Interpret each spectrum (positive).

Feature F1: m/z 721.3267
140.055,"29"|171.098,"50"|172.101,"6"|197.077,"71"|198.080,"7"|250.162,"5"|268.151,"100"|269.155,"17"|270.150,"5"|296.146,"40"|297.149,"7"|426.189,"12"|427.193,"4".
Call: [M+H]+ of Ritonavir (C37H48N6O5S2); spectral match. CC(C)c1nc(CN(C)C(=O)NC(C(=O)NC(Cc2ccccc2)CC(O)C(Cc2ccccc2)NC(=O)OCc2cncs2)C(C)C)cs1. tR 6.0 min.
Peak assignments: m/z 171.098 C8H15N2S+

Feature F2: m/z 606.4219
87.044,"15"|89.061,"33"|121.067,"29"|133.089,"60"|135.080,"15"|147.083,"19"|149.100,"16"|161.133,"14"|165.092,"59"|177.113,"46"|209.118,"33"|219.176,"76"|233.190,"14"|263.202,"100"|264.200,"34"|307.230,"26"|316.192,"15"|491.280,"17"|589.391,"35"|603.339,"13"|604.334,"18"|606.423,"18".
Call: The ion is C31H60NO10+. Likely class: Phenol ethers. tR 6.5 min.
Peak assignments: m/z 87.044 C4H7O2+; m/z 89.061 C4H9O2+; m/z 121.067 C8H9O+; m/z 135.080 C9H11O+; m/z 161.133 C12H17+; m/z 165.092 C10H13O2+; m/z 177.113 C8H17O4+; m/z 209.118 C12H17O3+; m/z 219.176 C15H23O+; m/z 233.190 C16H25O+; m/z 263.202 C17H27O2+; m/z 264.200 C16H26NO2+; m/z 307.230 C19H31O3+; m/z 316.192 C19H26NO3+; m/z 606.423 C31H60NO10+ precursor

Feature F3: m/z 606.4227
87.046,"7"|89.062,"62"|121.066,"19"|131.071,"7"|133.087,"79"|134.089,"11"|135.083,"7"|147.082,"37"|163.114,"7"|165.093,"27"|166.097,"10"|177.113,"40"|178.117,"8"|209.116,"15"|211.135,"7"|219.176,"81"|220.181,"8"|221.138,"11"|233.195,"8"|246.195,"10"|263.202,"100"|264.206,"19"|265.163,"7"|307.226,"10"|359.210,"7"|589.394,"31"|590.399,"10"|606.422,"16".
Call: C31H60NO10+; most likely C31H56O10 as [M+NH4]+. No structure assigned. tR 6.5 min.
Chance of each structure for C31H56O10 [M+NH4]+: CCCCCCCc1ccc(OCCOCCOCCOCCOCCOCCOCCOCCOCCO)cc1 (in silico), p=0.11; CC(C)CC(C)(C)c1ccc(OCCOCCOCCOCCOCCOCCOCCOCCOCCO)cc1 (in silico), p=0.06; not listed, p=0.83
Peak assignments: m/z 87.046 C4H7O2+; m/z 89.062 C4H9O2+; m/z 121.066 C8H9O+; m/z 131.071 C6H11O3+; m/z 135.083 C9H11O+; m/z 147.082 C10H11O+; m/z 163.114 C11H15O+; m/z 165.093 C10H13O2+; m/z 177.113 C8H17O4+; m/z 211.135 C12H19O3+; m/z 219.176 C15H23O+; m/z 221.138 C10H21O5+; m/z 263.202 C17H27O2+; m/z 265.163 C19H21O+; m/z 307.226 C19H31O3+; m/z 359.210 C18H31O7+; m/z 589.394 C31H57O10+ (NH3 lost); m/z 606.422 C31H60NO10+ precursor

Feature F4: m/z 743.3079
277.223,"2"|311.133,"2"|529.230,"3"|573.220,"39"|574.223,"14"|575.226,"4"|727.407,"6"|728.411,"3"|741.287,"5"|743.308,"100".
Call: Formula C37H48N6O5S2, ion [M+Na]+. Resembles Ritonavir (c1ccccc1CC(NC(=O)OCc1cncs1)C(O)CC(Cc1ccccc1)NC(=O)C(NC(=O)N(C)Cc1csc(C(C)C)n1)C(C)C) but not peak for peak; possibly an isomer. tR 6.1 min.

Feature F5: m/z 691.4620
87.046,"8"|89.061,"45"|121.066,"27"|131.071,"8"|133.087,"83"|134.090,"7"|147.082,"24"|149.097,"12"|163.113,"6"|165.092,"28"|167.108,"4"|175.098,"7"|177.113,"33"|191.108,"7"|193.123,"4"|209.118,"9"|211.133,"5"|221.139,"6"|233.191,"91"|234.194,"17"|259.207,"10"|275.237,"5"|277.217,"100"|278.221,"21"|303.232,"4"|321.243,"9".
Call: The ion is C36H67O12+. tR 6.6 min.
Peak assignments: m/z 87.046 C4H7O2+; m/z 89.061 C4H9O2+; m/z 121.066 C8H9O+; m/z 131.071 C6H11O3+; m/z 147.082 C10H11O+; m/z 149.097 C10H13O+; m/z 163.113 C11H15O+; m/z 165.092 C10H13O2+; m/z 167.108 C10H15O2+; m/z 175.098 C8H15O4+; m/z 177.113 C8H17O4+; m/z 191.108 C12H15O2+; m/z 193.123 C12H17O2+; m/z 209.118 C12H17O3+; m/z 211.133 C12H19O3+; m/z 221.139 C10H21O5+; m/z 233.191 C16H25O+; m/z 259.207 C18H27O+; m/z 275.237 C19H31O+; m/z 277.217 C18H29O2+; m/z 303.232 C20H31O2+; m/z 321.243 C20H33O3+

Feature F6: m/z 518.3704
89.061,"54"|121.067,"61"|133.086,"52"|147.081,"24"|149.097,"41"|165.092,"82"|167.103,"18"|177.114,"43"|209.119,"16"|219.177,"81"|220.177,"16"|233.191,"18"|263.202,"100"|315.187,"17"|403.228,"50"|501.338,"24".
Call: C27H52NO8+; most likely C27H48O8 as [M+NH4]+. No structure assigned. tR 6.5 min.
Peak assignments: m/z 121.067 C8H9O+; m/z 147.081 C10H11O+; m/z 149.097 C10H13O+; m/z 165.092 C10H13O2+; m/z 209.119 C12H17O3+; m/z 219.177 C15H23O+; m/z 233.191 C16H25O+; m/z 263.202 C17H27O2+

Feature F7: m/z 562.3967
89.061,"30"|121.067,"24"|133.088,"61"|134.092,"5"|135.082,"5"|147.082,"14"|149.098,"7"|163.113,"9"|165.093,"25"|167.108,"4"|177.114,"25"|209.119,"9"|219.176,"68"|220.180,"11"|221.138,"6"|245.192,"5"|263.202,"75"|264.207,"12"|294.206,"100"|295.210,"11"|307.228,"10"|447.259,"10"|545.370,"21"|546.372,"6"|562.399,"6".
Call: C29H56NO9+; most likely C29H52O9 as [M+NH4]+. No structure assigned. Likely class: Benzene and substituted derivatives. tR 6.4 min.
Peak assignments: m/z 89.061 C4H9O2+; m/z 121.067 C8H9O+; m/z 135.082 C9H11O+; m/z 147.082 C10H11O+; m/z 149.098 C10H13O+; m/z 163.113 C11H15O+; m/z 165.093 C10H13O2+; m/z 167.108 C10H15O2+; m/z 177.114 C8H17O4+; m/z 209.119 C12H17O3+; m/z 219.176 C15H23O+; m/z 221.138 C10H21O5+; m/z 245.192 C17H25O+; m/z 263.202 C17H27O2+; m/z 307.228 C19H31O3+; m/z 447.259 C22H39O9+; m/z 545.370 C29H53O9+ (NH3 lost); m/z 562.399 C29H56NO9+ precursor

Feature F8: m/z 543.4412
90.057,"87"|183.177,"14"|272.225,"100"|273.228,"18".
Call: The ion is C30H59N2O6+. tR 6.2 min.
Peak assignments: m/z 90.057 C3H8NO2+; m/z 183.177 C12H23O+; m/z 272.225 C15H30NO3+

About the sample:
Sample origin: Homo sapiens
Mass spectrometer: maXis
Preparation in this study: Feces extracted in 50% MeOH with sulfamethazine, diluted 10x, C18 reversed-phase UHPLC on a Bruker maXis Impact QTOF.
Sample metadata: clinical group: HIV infection with opioid and methamphetamine addiction; method: C18 RP-UHPLC, Bruker maXis Impact; extract: 50% methanol; treatment: with buffer; material: feces
Study: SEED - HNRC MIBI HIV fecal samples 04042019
Keywords: CMI, SEED, HIV, fecal, Human
